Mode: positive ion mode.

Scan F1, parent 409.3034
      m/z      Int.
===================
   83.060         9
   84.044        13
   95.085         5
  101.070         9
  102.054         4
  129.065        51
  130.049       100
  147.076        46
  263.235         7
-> Likely formula C23H40N2O4 ([M+H]+, ion C23H41N2O4+). Likely class: Carboxylic acids and derivatives. Estimated probability 0.92. Retention time: 168 s. Collision energy 27.
Fragment ions: 83.060 = C4H7N2+; 84.044 = C4H6NO+; 95.085 = C7H11+; 101.070 = C4H9N2O+; 102.054 = C4H8NO2+; 129.065 = C5H9N2O2+; 130.049 = C5H8NO3+; 147.076 = C5H11N2O3+; 263.235 = C18H31O+

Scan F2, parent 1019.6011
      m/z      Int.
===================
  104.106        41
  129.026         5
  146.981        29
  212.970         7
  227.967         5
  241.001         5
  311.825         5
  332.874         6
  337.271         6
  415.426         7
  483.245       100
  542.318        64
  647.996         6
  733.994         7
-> Unassigned. Retention time: 168 s. Collision energy 27.

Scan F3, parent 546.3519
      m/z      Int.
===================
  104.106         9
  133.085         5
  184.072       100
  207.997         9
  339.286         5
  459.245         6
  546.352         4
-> Lipid: LPC 20:3 (C28H52NO7P, [M+H]+). Retention time: 175 s. Collision energy 27.
Fragment ions: 104.106 = C5H14NO+; 184.072 = C5H15NO4P+; 339.286 = C21H39O3+; 459.245 = C23H40O7P+ (loss of C5H13N); 546.352 = precursor

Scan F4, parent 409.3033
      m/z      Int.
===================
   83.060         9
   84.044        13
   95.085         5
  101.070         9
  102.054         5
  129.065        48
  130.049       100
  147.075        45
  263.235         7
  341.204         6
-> Likely formula C23H40N2O4 ([M+H]+, ion C23H41N2O4+). Likely class: Carboxylic acids and derivatives. Estimated probability 0.92. Retention time: 176 s. Collision energy 27.
Fragment ions: 83.060 = C4H7N2+; 84.044 = C4H6NO+; 95.085 = C7H11+; 101.070 = C4H9N2O+; 102.054 = C4H8NO2+; 129.065 = C5H9N2O2+; 130.049 = C5H8NO3+; 147.075 = C5H11N2O3+; 263.235 = C18H31O+

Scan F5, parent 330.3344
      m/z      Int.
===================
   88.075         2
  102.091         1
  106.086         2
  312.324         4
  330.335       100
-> The ion is C20H44NO2+. Likely class: Fatty Acyls. Estimated probability 1.00. Retention time: 172 s. Collision energy 27.
Fragment ions: 312.324 = C20H42NO+ (loss of H2O); 330.335 = precursor

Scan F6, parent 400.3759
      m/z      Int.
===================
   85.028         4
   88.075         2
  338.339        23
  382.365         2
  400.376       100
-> Likely formula C24H49NO3 ([M+H]+, ion C24H50NO3+). Estimated probability 0.90. Retention time: 175 s. Collision energy 27.
Fragment ions: 85.028 = C4H5O2+; 88.075 = C4H10NO+; 338.339 = C22H44NO+ (loss of C2H6O2); 382.365 = C24H48NO2+ (loss of H2O); 400.376 = precursor
Possible structures for C24H49NO3 [M+H]+ (probability): CCCCCCCCC=CCCCCCCCCN(CCO)CCOCCO 46%; something else 54%

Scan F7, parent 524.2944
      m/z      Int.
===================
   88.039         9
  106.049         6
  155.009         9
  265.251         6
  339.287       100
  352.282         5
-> The ion is C24H47NO9P+. Likely class: Glycerophospholipids. Estimated probability 1.00. Retention time: 169 s. Collision energy 27.
Fragment ions: 88.039 = C3H6NO2+; 106.049 = C3H8NO3+; 155.009 = C3H8O5P+; 265.251 = C18H33O+; 339.287 = C21H39O3+; 352.282 = C21H38NO3+

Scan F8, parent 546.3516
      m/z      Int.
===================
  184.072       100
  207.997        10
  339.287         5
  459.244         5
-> Level 3: LPC 20:3 | C28H52NO7P | [M+H]+. Retention time: 168 s. Collision energy 27.
Fragment ions: 184.072 = C5H15NO4P+; 339.287 = C21H39O3+; 459.244 = C23H40O7P+ (loss of C5H13N)

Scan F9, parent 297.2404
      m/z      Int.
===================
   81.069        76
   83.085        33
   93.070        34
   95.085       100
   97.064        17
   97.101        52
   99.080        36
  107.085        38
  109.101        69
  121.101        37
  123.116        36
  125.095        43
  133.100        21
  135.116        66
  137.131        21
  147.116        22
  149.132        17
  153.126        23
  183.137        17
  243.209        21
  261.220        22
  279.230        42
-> The ion is C18H33O3+. Estimated probability 1.00. Retention time: 175 s. Collision energy 27.
Fragment ions: 81.069 = C6H9+; 83.085 = C6H11+; 93.070 = C7H9+; 95.085 = C7H11+; 97.064 = C6H9O+; 97.101 = C7H13+; 99.080 = C6H11O+; 107.085 = C8H11+; 109.101 = C8H13+; 121.101 = C9H13+; 123.116 = C9H15+; 125.095 = C8H13O+; 133.100 = C10H13+; 135.116 = C10H15+; 137.131 = C10H17+; 147.116 = C11H15+; 149.132 = C11H17+; 153.126 = C10H17O+; 183.137 = C11H19O2+; 243.209 = C18H27+ (loss of 3 H2O); 261.220 = C18H29O+ (loss of 2 H2O); 279.230 = C18H31O2+ (loss of H2O)

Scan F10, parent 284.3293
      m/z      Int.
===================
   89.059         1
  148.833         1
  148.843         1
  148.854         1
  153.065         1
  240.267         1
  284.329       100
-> No annotation. Retention time: 175 s. Collision energy 27.

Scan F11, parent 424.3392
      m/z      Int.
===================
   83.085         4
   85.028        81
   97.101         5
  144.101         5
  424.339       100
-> The ion is C25H46NO4+. Likely class: Fatty Acyls. Estimated probability 1.00. Retention time: 171 s. Collision energy 27.
Fragment ions: 83.085 = C6H11+; 85.028 = C4H5O2+; 97.101 = C7H13+; 144.101 = C7H14NO2+; 424.339 = precursor

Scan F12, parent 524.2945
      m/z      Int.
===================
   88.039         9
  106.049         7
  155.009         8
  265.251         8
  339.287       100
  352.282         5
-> The ion is C24H47NO9P+. Likely class: Glycerophospholipids. Estimated probability 1.00. Retention time: 176 s. Collision energy 27.
Fragment ions: 88.039 = C3H6NO2+; 106.049 = C3H8NO3+; 155.009 = C3H8O5P+; 265.251 = C18H33O+; 339.287 = C21H39O3+; 352.282 = C21H38NO3+

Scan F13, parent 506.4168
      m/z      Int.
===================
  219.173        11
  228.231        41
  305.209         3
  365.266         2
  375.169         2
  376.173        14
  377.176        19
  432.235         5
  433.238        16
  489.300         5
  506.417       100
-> Unassigned. Retention time: 168 s. Collision energy 27.

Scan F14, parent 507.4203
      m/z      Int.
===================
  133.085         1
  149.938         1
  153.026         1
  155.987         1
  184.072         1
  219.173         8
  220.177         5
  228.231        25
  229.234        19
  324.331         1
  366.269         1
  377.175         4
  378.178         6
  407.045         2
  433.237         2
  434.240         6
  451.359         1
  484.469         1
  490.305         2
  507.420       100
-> Unknown. Retention time: 171 s. Collision energy 27.

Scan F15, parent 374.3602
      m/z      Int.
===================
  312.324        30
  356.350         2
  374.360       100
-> Likely formula C22H47NO3 ([M+H]+, ion C22H48NO3+). Estimated probability 0.96. Retention time: 171 s. Collision energy 27.
Fragment ions: 312.324 = C20H42NO+ (loss of C2H6O2); 356.350 = C22H46NO2+ (loss of H2O); 374.360 = precursor
Possible structures for C22H47NO3 [M+H]+ (probability): 2-[hexadecyl-[2-(2-hydroxyethoxy)ethyl]amino]ethanol, CCCCCCCCCCCCCCCCN(CCO)CCOCCO 41%; something else 59%

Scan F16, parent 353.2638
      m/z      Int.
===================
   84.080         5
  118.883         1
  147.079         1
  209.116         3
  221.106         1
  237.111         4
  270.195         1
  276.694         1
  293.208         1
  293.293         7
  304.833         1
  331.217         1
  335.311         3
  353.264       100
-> No confident match or formula. Retention time: 171 s. Collision energy 27.

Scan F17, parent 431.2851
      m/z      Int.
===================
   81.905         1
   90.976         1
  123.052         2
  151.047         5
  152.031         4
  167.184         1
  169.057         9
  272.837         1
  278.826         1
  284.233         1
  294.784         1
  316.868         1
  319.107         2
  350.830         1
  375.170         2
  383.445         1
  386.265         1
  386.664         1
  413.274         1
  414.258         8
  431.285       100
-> Likely formula C23H40N2O4 ([M+Na]+, ion C23H40N2NaO4+). Likely class: Carboxylic acids and derivatives. Estimated probability 0.97. Retention time: 177 s. Collision energy 27.
Fragment ions: 123.052 = C4H8N2NaO+; 151.047 = C5H8N2NaO2+; 152.031 = C5H7NNaO3+; 169.057 = C5H10N2NaO3+; 386.265 = C22H37NNaO3+ (loss of CH3NO); 413.274 = C23H38N2NaO3+ (loss of H2O); 414.258 = C23H37NNaO4+ (loss of NH3); 431.285 = precursor

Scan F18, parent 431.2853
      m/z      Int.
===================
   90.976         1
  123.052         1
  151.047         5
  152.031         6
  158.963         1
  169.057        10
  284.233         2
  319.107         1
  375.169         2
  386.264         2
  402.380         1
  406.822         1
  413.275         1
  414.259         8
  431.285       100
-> Likely formula C23H40N2O4 ([M+Na]+, ion C23H40N2NaO4+). Likely class: Carboxylic acids and derivatives. Estimated probability 0.99. Retention time: 169 s. Collision energy 27.
Fragment ions: 123.052 = C4H8N2NaO+; 151.047 = C5H8N2NaO2+; 152.031 = C5H7NNaO3+; 169.057 = C5H10N2NaO3+; 386.264 = C22H37NNaO3+ (loss of CH3NO); 413.275 = C23H38N2NaO3+ (loss of H2O); 414.259 = C23H37NNaO4+ (loss of NH3); 431.285 = precursor

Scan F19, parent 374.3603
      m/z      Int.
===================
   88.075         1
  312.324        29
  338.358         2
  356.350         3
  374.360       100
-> Likely formula C22H47NO3 ([M+H]+, ion C22H48NO3+). Estimated probability 0.96. Retention time: 178 s. Collision energy 27.
Fragment ions: 88.075 = C4H10NO+; 312.324 = C20H42NO+ (loss of C2H6O2); 356.350 = C22H46NO2+ (loss of H2O); 374.360 = precursor
Possible structures for C22H47NO3 [M+H]+ (probability): 2-[hexadecyl-[2-(2-hydroxyethoxy)ethyl]amino]ethanol, CCCCCCCCCCCCCCCCN(CCO)CCOCCO 41%; something else 59%

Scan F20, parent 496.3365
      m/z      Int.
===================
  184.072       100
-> The ion is C24H51NO7P+. Likely class: Glycerophospholipids. Estimated probability 0.99. Retention time: 167 s. Collision energy 27.
Fragment ions: 184.072 = C5H15NO4P+

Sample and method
Source: Helicoverpa armigera
Instrument: Thermo Fusion Tribrid Orbitrap
This injection: medium: artificial diet; method: positive mode; treatment: artificial diet (control); material: whole larvae; time: mid response (12-24 h); chromatography: Reversed phase; ACQUITY UPLC HSS T3 (100 x 2.1mm,1.8um)
Study: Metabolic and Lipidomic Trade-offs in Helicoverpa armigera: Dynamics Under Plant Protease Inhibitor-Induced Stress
